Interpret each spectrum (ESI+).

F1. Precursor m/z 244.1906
W, below 5%: 95.0861 [C7H11+],97.0655 [C6H9O+],109.1018,111.0810,114.0918,121.1015 [C9H13+],135.1171,159.1171 [C12H15+ (CH11NO3 lost)],177.1275,195.1384. M, 5-25%: 81.0705 [C6H9+],83.0862 [C6H11+],93.0705 [C7H9+],107.0860 [C8H11+],166.1593 [C11H20N+ (C2H6O3 lost)],167.1433 [C11H19O+ (C2H7NO2 lost)],184.1698 [C11H22NO+ (C2H4O2 lost)],194.1542 [C12H20NO+ (CH6O2 lost)]. S, 25-60%: 149.1327 [C11H17+ (C2H9NO3 lost)]. Vs, above 60% of base peak: 212.1647 [C12H22NO2+ (CH4O lost)].
Interpretation: C13H26NO3+; most likely C13H25NO3 as [M+H]+. No structure assigned. Class: Fatty Acyls. tR 4.7 min.

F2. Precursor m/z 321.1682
S, 25-60%: 81.0705 [C6H9+],95.0860 [C7H11+],107.0860 [C8H11+],123.0808 [C8H11O+],133.1014 [C10H13+],145.1017 [C11H13+],157.1017 [C12H13+],159.0808 [C11H11O+],159.1170 [C12H15+],173.0965 [C12H13O+],173.1326 [C13H17+],187.1121 [C13H15O+],195.1017 [C11H15O3+],201.0914 [C13H13O2+],201.1278 [C14H17O+],215.1070 [C14H15O2+],215.1427,229.0859,229.1223,243.1027 [C15H15O3+ (C3H10O2 lost)],271.1337 [C17H19O3+ (CH6O2 lost)],289.1079,303.1602 [C18H23O4+ (H2O lost)]. Vs, above 60% of base peak: 243.1378,261.1121,261.1491 [C16H21O3+ (C2H4O2 lost)],289.1437 [C17H21O4+ (CH4O lost)],321.1695 [C18H25O5+ (precursor)].
Interpretation: The ion is C18H25O5+. tR 4.7 min.

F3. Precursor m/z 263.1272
M, 5-25%: 121.1014 [C9H13+],143.0857 [C11H11+],145.1011 [C11H13+],171.1168 [C13H15+ (C2H4O4 lost)],185.1331 [C14H17+ (CH2O4 lost)],189.1274 [C13H17O+ (C2H2O3 lost)],203.1794,231.0666,231.1367. S, 25-60%: 119.0860 [C9H11+],133.1015 [C10H13+],147.0806 [C10H11O+],147.1168 [C11H15+],157.1013 [C12H13+],161.0963 [C11H13O+],175.0755 [C11H11O2+ (C4H8O2 lost)],175.1120 [C12H15O+ (C3H4O3 lost)],185.0964 [C13H13O+ (C2H6O3 lost)],189.0910 [C12H13O2+ (C3H6O2 lost)],203.0710 [C12H11O3+ (C3H8O lost)],203.1433,217.1232 [C14H17O2+ (CH2O2 lost)],217.1589,231.1021 [C14H15O3+ (CH4O lost)],245.1173 [C15H17O3+ (H2O lost)],245.1537. Vs, above 60% of base peak: 203.1067 [C13H15O2+ (C2H4O2 lost)],263.1284 [C15H19O4+ (precursor)].
Interpretation: The ion is C15H19O4+. tR 4.7 min.

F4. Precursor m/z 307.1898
S, 25-60%: 107.0861 [C8H11+],119.0859 [C9H11+],135.0806 [C9H11O+],145.1016 [C11H13+],159.0805 [C11H11O+],159.1171 [C12H15+],189.0916 [C12H13O2+],201.0916,201.1271,205.1228 [C13H17O2+],233.1176 [C14H17O3+ (C4H10O lost)],247.0964,257.1180,261.1492 [C16H21O3+ (C2H6O lost)],271.1699 [C18H23O2+ (2 H2O lost)],275.0925,289.1439,289.1800 [C18H25O3+ (H2O lost)]. Vs, above 60% of base peak: 173.0965 [C12H13O+],187.0758,187.1120 [C13H15O+],215.0708,215.1065,219.1023 [C13H15O3+ (C5H12O lost)],229.1222,247.1334 [C15H19O3+ (C3H8O lost)],275.1284,307.1900 [C18H27O4+ (precursor)].
Interpretation: The ion is C18H27O4+. tR 4.7 min.

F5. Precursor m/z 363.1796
M, 5-25%: 95.0866 [C7H11+],105.0708 [C8H9+],109.0652 [C7H9O+],119.0857 [C9H11+],121.0658 [C8H9O+],145.1014 [C11H13+],147.0804 [C10H11O+],257.1180 [C16H17O3+]. S, 25-60%: 107.0859 [C8H11+],133.1016 [C10H13+],157.1013 [C12H13+],173.0965 [C12H13O+],215.1067 [C14H15O2+],225.1280 [C16H17O+],229.0863 [C14H13O3+],229.1229 [C15H17O2+],243.1024 [C15H15O3+],243.1387 [C16H19O2+],271.0977,271.1344 [C17H19O3+ (C3H8O3 lost)],285.1501 [C18H21O3+ (C2H6O3 lost)],303.1250 [C17H19O5+ (C3H8O lost)],303.1610 [C18H23O4+ (C2H4O2 lost)],313.1451 [C19H21O4+ (CH6O2 lost)],331.1554 [C19H23O5+ (CH4O lost)],345.1712 [C20H25O5+ (H2O lost)],345.2082. Vs, above 60% of base peak: 363.1801 [C20H27O6+ (precursor)].
Interpretation: C20H27O6+; most likely C20H26O6 as [M+H]+. No structure assigned. tR 4.7 min.
Structure candidates for C20H26O6 [M+H]+, most likely first: Norcembrene 5, C=C(C)C1CC=C(C(=O)OC)CC(=O)CC2(C)CC(=O)C(CC(=O)C1)O2: 6%; COC1=C(C)C2CC(=O)OC3CC4CCC(O)C(=O)C4(C)C(C1=O)C32C: 4%; not listed: 90%

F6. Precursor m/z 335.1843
S, 25-60%: 81.0706 [C6H9+],109.1017 [C8H13+],119.0859 [C9H11+],133.1012 [C10H13+],159.1164,161.0967 [C11H13O+],173.0961 [C12H13O+],183.1166,187.1119 [C13H15O+],199.1118 [C14H15O+],201.0908,215.1069 [C14H15O2+],215.1416,229.1221,239.1440 [C17H19O+ (C2H8O4 lost)],243.1018,243.1380,257.1177 [C16H17O3+ (C3H10O2 lost)],257.1541 [C17H21O2+ (C2H6O3 lost)],275.0920,275.1281 [C16H19O4+ (C3H8O lost)],275.1612,285.1492 [C18H21O3+ (CH6O2 lost)],289.1811 [C18H25O3+ (CH2O2 lost)],303.1235,317.1751 [C19H25O4+ (H2O lost)]. Vs, above 60% of base peak: 303.1597 [C18H23O4+ (CH4O lost)],335.1852 [C19H27O5+ (precursor)].
Interpretation: The ion is C19H27O5+. tR 4.8 min.

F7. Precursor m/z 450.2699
W, below 5%: 97.0654,233.1385 [C11H21O5+],325.1647,329.1602. M, 5-25%: 83.0498 [C5H7O+],101.0602 [C5H9O2+],115.0757 [C6H11O2+],147.0654 [C6H11O4+],183.1019 [C10H15O3+],361.1863 [C17H29O8+ (C4H11NO lost)]. S, 25-60%: 129.0549 [C6H9O3+],161.0811 [C7H13O4+],201.1125 [C10H17O4+]. Vs, above 60% of base peak: 111.0445 [C6H7O2+],143.0705 [C7H11O3+],215.1281 [C11H19O4+].
Interpretation: C21H40NO9+; most likely C21H36O9 as [M+NH4]+. No structure assigned. tR 4.8 min.

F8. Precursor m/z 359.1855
W, below 5%: 81.0704 [C6H9+],93.0706,95.0863 [C7H11+],105.0705,109.0652 [C7H9O+],119.0860,133.1017,145.1016,161.0962,173.0968,189.0915,225.1283,239.1071,253.1591,281.1535,285.1494,299.1288,299.1650 [C19H23O3+ (C2H4O2 lost)],327.1243,327.1588,341.1752 [C21H25O4+ (H2O lost)]. M, 5-25%: 103.0547 [C8H7+],123.0809 [C8H11O+],151.0756 [C9H11O2+],179.0708 [C10H11O3+],211.0962,359.1852 [C21H27O5+ (precursor)]. Vs, above 60% of base peak: 131.0494 [C9H7O+].
Interpretation: The ion is C21H27O5+. tR 4.9 min.

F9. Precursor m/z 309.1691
M, 5-25%: 163.0753 [C10H11O2+],203.1437 [C14H19O+]. S, 25-60%: 91.0549 [C7H7+],119.0858 [C9H11+],133.1016 [C10H13+],157.1014 [C12H13+],159.1172 [C12H15+],161.0962 [C11H13O+],175.0759 [C11H11O2+],175.1121 [C12H15O+],189.0917 [C12H13O2+],189.1273 [C13H17O+],199.1118 [C14H15O+],203.1067 [C13H15O2+],217.0870,217.1226 [C14H17O2+ (C3H8O3 lost)],231.1025 [C14H15O3+ (C3H10O2 lost)],235.1327,245.1177 [C15H17O3+ (C2H8O2 lost)],249.1112,249.1485,259.1334 [C16H19O3+ (CH6O2 lost)],277.1075,291.1593 [C17H23O4+ (H2O lost)],309.1704 [C17H25O5+ (precursor)]. Vs, above 60% of base peak: 219.1382 [C14H19O2+ (C3H6O3 lost)],231.1380 [C15H19O2+ (C2H6O3 lost)],277.1440 [C16H21O4+ (CH4O lost)].
Interpretation: The ion is C17H25O5+. tR 4.9 min.

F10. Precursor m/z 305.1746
M, 5-25%: 93.0706 [C7H9+],107.0861 [C8H11+],133.1017 [C10H13+],135.0807 [C9H11O+],143.0861 [C11H11+],159.1174 [C12H15+],189.0917 [C12H13O2+],213.1281 [C15H17O+ (C3H8O3 lost)],217.1227 [C14H17O2+ (C4H8O2 lost)],231.1381 [C15H19O2+ (C3H6O2 lost)],245.0811. S, 25-60%: 155.0707 [C8H11O3+],157.1013 [C12H13+],171.1170 [C13H15+],185.0963 [C13H13O+],199.1121 [C14H15O+],203.1068 [C13H15O2+],213.0911,227.1074 [C15H15O2+ (C3H10O2 lost)],227.1426,231.1019 [C14H15O3+ (C4H10O lost)],245.1174 [C15H17O3+ (C3H8O lost)],245.1543 [C16H21O2+ (C2H4O2 lost)],259.1694 [C17H23O2+ (CH2O2 lost)],273.1128,273.1462,287.1647 [C18H23O3+ (H2O lost)]. Vs, above 60% of base peak: 305.1747 [C18H25O4+ (precursor)].
Interpretation: The ion is C18H25O4+. tR 4.9 min.

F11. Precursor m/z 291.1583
M, 5-25%: 95.0861 [C7H11+],107.0860 [C8H11+],119.0859 [C9H11+],133.1015 [C10H13+],143.0855 [C11H11+],145.1015 [C11H13+],161.0966 [C11H13O+],185.1319,189.1282 [C13H17O+],199.0761,199.1118 [C14H15O+ (C3H8O3 lost)],213.0922 [C14H13O2+ (C3H10O2 lost)],213.1274 [C15H17O+ (C2H6O3 lost)],245.1550 [C16H21O2+ (CH2O2 lost)],259.0607,273.1854. S, 25-60%: 157.1014 [C12H13+],171.1167 [C13H15+],189.0914 [C12H13O2+],203.1067 [C13H15O2+ (C4H8O2 lost)],217.0865 [C13H13O3+ (C4H10O lost)],217.1229 [C14H17O2+ (C3H6O2 lost)],231.1023 [C14H15O3+ (C3H8O lost)],259.0966,259.1324,273.1494 [C17H21O3+ (H2O lost)]. Vs, above 60% of base peak: 231.1383 [C15H19O2+ (C2H4O2 lost)],291.1592 [C17H23O4+ (precursor)].
Interpretation: The ion is C17H23O4+. May be an in-source fragment of F9. tR 4.9 min.

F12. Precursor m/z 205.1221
W, below 5%: 149.0966 [C10H13O+ (C3H4O lost)],159.0804 [C11H11O+ (C2H6O lost)],173.0592. M, 5-25%: 105.0703 [C8H9+],107.0860 [C8H11+ (C5H6O2 lost)],117.0703 [C9H9+ (C4H8O2 lost)],119.0858 [C9H11+ (C4H6O2 lost)],121.0652 [C8H9O+ (C5H8O lost)],131.0852 [C10H11+ (C3H6O2 lost)],133.1011 [C10H13+ (C3H4O2 lost)],135.0806 [C9H11O+ (C4H6O lost)],135.1169 [C10H15+ (C3H2O2 lost)],145.0652 [C10H9O+ (C3H8O lost)],147.0807 [C10H11O+ (C3H6O lost)],147.1165 [C11H15+ (C2H2O2 lost)],153.0037,155.0193,159.1170 [C12H15+ (CH2O2 lost)],161.0964 [C11H13O+ (C2H4O lost)],163.0753 [C10H11O2+ (C3H6 lost)],163.1122 [C11H15O+ (C2H2O lost)],171.0139,177.0916 [C11H13O2+ (C2H4 lost)],177.1276 [C12H17O+ (CO lost)],187.1117 [C13H15O+ (H2O lost)],187.1485. S, 25-60%: 145.1012 [C11H13+ (C2H4O2 lost)]. Vs, above 60% of base peak: 205.1227 [C13H17O2+ (precursor)].
Interpretation: The ion is C13H17O2+. tR 5.0 min.

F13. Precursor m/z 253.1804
S, 25-60%: 81.0707 [C6H9+],85.0653 [C5H9O+],93.0706 [C7H9+],95.0500 [C6H7O+],95.0861 [C7H11+],105.0704 [C8H9+],107.0860 [C8H11+],109.1018 [C8H13+],135.1172 [C10H15+],147.1170 [C11H15+],157.1013 [C12H13+ (C3H12O3 lost)],159.1168 [C12H15+ (C3H10O3 lost)],161.0963,165.0907,175.1120 [C12H15O+ (C3H10O2 lost)],175.1479 [C13H19+ (C2H6O3 lost)],177.1275 [C12H17O+ (C3H8O2 lost)],179.1066 [C11H15O2+ (C4H10O lost)],189.1638 [C14H21+ (CH2O2 + H2O lost)],199.1488 [C15H19+ (3 H2O lost)],221.1179,235.1332. Vs, above 60% of base peak: 119.0859 [C9H11+],121.1016 [C9H13+],133.1015 [C10H13+],193.1225 [C12H17O2+ (C3H8O lost)],217.1588 [C15H21O+ (2 H2O lost)],235.1694 [C15H23O2+ (H2O lost)].
Interpretation: C15H25O3+; most likely C15H24O3 as [M+H]+. No structure assigned. tR 5.0 min.
Structure candidates for C15H24O3 [M+H]+, most likely first: 7-methylidene-10-oxo-4-propan-2-ylundec-5-enoic acid, C=C(C=CC(CCC(=O)O)C(C)C)CCC(C)=O: 15%; tricinonoic acid, C=C(C=CC(CCC(C)=O)C(C)C)CCC(=O)O: 14%; CC1C=CC2CC(C)(O)CCC2C1CCC(=O)O: 3%; not listed: 68%

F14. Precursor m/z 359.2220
W, below 5%: 93.0704,179.0704,281.1531,285.1488,299.1650,327.1595,341.1745,341.2111. M, 5-25%: 131.0494 [C9H7O+],205.0862 [C12H13O3+]. S, 25-60%: 359.2220 [C22H31O4+ (precursor)]. Vs, above 60% of base peak: 223.0967 [C12H15O4+].
Interpretation: The ion is C22H31O4+. tR 5.0 min.

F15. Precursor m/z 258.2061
W, below 5%: 93.0705 [C7H9+],97.0653,109.1016,111.0809,124.1123,125.0965,131.0857,135.1169,191.1431,198.1854 [C12H24NO+ (C2H4O2 lost)]. M, 5-25%: 81.0706 [C6H9+],83.0862 [C6H11+],95.0861 [C7H11+],97.1017 [C7H13+],107.0859 [C8H11+],121.1015 [C9H13+],163.1483 [C12H19+ (C2H9NO3 lost)],173.1327 [C13H17+ (CH11NO3 lost)],180.1749 [C12H22N+ (C2H6O3 lost)],181.1588 [C12H21O+ (C2H7NO2 lost)],208.1697 [C13H22NO+ (CH6O2 lost)]. Vs, above 60% of base peak: 226.1803 [C13H24NO2+ (CH4O lost)].
Interpretation: C14H28NO3+; most likely C14H27NO3 as [M+H]+. No structure assigned. Class: Fatty Acyls. tR 5.0 min.
Structure candidates for C14H27NO3 [M+H]+, most likely first: COC(=O)CCCCCCCCCCCC(N)=O (in silico): 9%; 14-amino-14-oxotetradecanoic acid, NC(=O)CCCCCCCCCCCCC(=O)O (in silico): 3%; not listed: 88%

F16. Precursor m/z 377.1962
M, 5-25%: 107.0862 [C8H11+],119.0861 [C9H11+],157.1013 [C12H13+],169.1007,171.1171 [C13H15+],173.0964 [C12H13O+],183.1176 [C14H15+],197.1329 [C15H17+],211.1129 [C15H15O+],213.1276 [C15H17O+],239.1444 [C17H19O+],241.1593 [C17H21O+],243.1381 [C16H19O2+],253.1594 [C18H21O+],281.1540 [C19H21O2+ (C2H8O4 lost)],285.1129,299.1651 [C19H23O3+ (C2H6O3 lost)],317.1755 [C19H25O4+ (C2H4O2 lost)],327.1598 [C20H23O4+ (CH6O2 lost)],331.1906 [C20H27O4+ (CH2O2 lost)],335.1862 [C19H27O5+ (C2H2O lost)],359.1862 [C21H27O5+ (H2O lost)]. S, 25-60%: 257.1543 [C17H21O2+],275.1644 [C17H23O3+],285.1497 [C18H21O3+ (C3H8O3 lost)],303.1586,345.1708 [C20H25O5+ (CH4O lost)]. Vs, above 60% of base peak: 377.1962 [C21H29O6+ (precursor)].
Interpretation: The ion is C21H29O6+. tR 5.0 min.

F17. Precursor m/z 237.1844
M, 5-25%: 93.0705 [C7H9+],95.0862 [C7H11+],105.0704 [C8H9+],109.1017 [C8H13+],119.0858 [C9H11+],121.1016 [C9H13+],123.1172 [C9H15+],125.0966 [C8H13O+],135.1172 [C10H15+],143.1071 [C8H15O2+ (C7H10 lost)],147.1173 [C11H15+ (C4H10O2 lost)],163.1120 [C11H15O+ (C4H10O lost)],177.0739,177.0916,177.1276 [C12H17O+ (C3H8O lost)],201.1642 [C15H21+ (2 H2O lost)],205.1225,219.1744 [C15H23O+ (H2O lost)],237.1843 [C15H25O2+ (precursor)]. S, 25-60%: 81.0706 [C6H9+],107.0860 [C8H11+],109.0653 [C7H9O+],133.1015 [C10H13+],145.1014,155.1069 [C9H15O2+ (C6H10 lost)],159.1172 [C12H15+ (C3H10O2 lost)]. Vs, above 60% of base peak: 127.1121 [C8H15O+],151.1120 [C10H15O+ (C5H10O lost)].
Interpretation: The ion is C15H25O2+. tR 5.0 min.

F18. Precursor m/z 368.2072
W, below 5%: 107.0859 [C8H11+],113.0601,123.0444,135.0808,231.1382 [C15H19O2+],235.1690,241.1227 [C16H17O2+],255.1386 [C17H19O2+],287.1651,315.1594 [C19H23O4+ (2 H2O + NH3 lost)]. M, 5-25%: 119.0861 [C9H11+],121.1016 [C9H13+],133.1013 [C10H13+],149.0964 [C10H13O+],213.1280,217.1589 [C15H21O+],227.1435 [C16H19O+],245.1539 [C16H21O2+],259.1333 [C16H19O3+],263.1642,301.1438 [C18H21O4+ (CH9NO2 lost)],305.1760 [C18H25O4+ (CH5NO2 lost)],319.1549 [C18H23O5+ (CH7NO lost)],333.2051. S, 25-60%: 273.1490 [C17H21O3+ (C2H9NO3 lost)],351.1805 [C19H27O6+ (NH3 lost)]. Vs, above 60% of base peak: 291.1594 [C17H23O4+ (C2H7NO2 lost)],333.1701 [C19H25O5+ (H2O + NH3 lost)].
Interpretation: C19H30NO6+; most likely C19H26O6 as [M+NH4]+. No structure assigned. tR 5.1 min.

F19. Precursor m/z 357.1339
M, 5-25%: 81.0707 [C6H9+],91.0548 [C7H7+],93.0704 [C7H9+],95.0860 [C7H11+],103.0551 [C8H7+],105.0702 [C8H9+],107.0860 [C8H11+],121.0653 [C8H9O+],123.0810 [C8H11O+],135.0810 [C9H11O+],139.0758 [C8H11O2+],145.1016 [C11H13+],149.0599 [C9H9O2+],149.0964 [C10H13O+],159.1173 [C12H15+],187.1124 [C13H15O+],201.1278 [C14H17O+],209.0811 [C11H13O4+],215.1071 [C14H15O2+],297.1489,325.1433,339.1590,339.1960. S, 25-60%: 163.0755 [C10H11O2+],177.0549 [C10H9O3+],357.1323 [C20H21O6+ (precursor)]. Vs, above 60% of base peak: 131.0495 [C9H7O+],191.0706 [C11H11O3+].
Interpretation: The ion is C20H21O6+. tR 5.1 min.

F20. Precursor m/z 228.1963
W, below 5%: 123.0808 [C8H11O+]. M, 5-25%: 79.0548 [C6H7+],85.0656 [C5H9O+],91.0547 [C7H7+],93.0705 [C7H9+],97.0654 [C6H9O+],97.1017 [C7H13+],105.0703 [C8H9+],107.0862 [C8H11+],111.0809 [C7H11O+],119.0858 [C9H11+],121.1017 [C9H13+],123.1173 [C9H15+],133.1013 [C10H13+ (C3H13NO2 lost)],135.1169 [C10H15+ (C3H11NO2 lost)],137.0961,147.1171 [C11H15+ (C2H11NO2 lost)],149.1323 [C11H17+ (C2H9NO2 lost)],151.1482 [C11H19+ (C2H7NO2 lost)],163.9646,211.1692,228.1958 [C13H26NO2+ (precursor)]. S, 25-60%: 81.0706 [C6H9+],83.0862 [C6H11+],109.1016 [C8H13+],193.1587 [C13H21O+ (H2O + NH3 lost)]. Vs, above 60% of base peak: 95.0861 [C7H11+],175.1484 [C13H19+ (2 H2O + NH3 lost)].
Interpretation: The ion is C13H26NO2+. Class: Fatty Acyls. tR 5.1 min.

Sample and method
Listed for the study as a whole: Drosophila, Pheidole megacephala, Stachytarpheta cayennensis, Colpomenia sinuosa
Instrument: Q Exactive
Latitude and longitude as deposited: 21.62 N, 158.01 W
Extract: methanol (100%)
Material: seawater dissolved organic matter
Method: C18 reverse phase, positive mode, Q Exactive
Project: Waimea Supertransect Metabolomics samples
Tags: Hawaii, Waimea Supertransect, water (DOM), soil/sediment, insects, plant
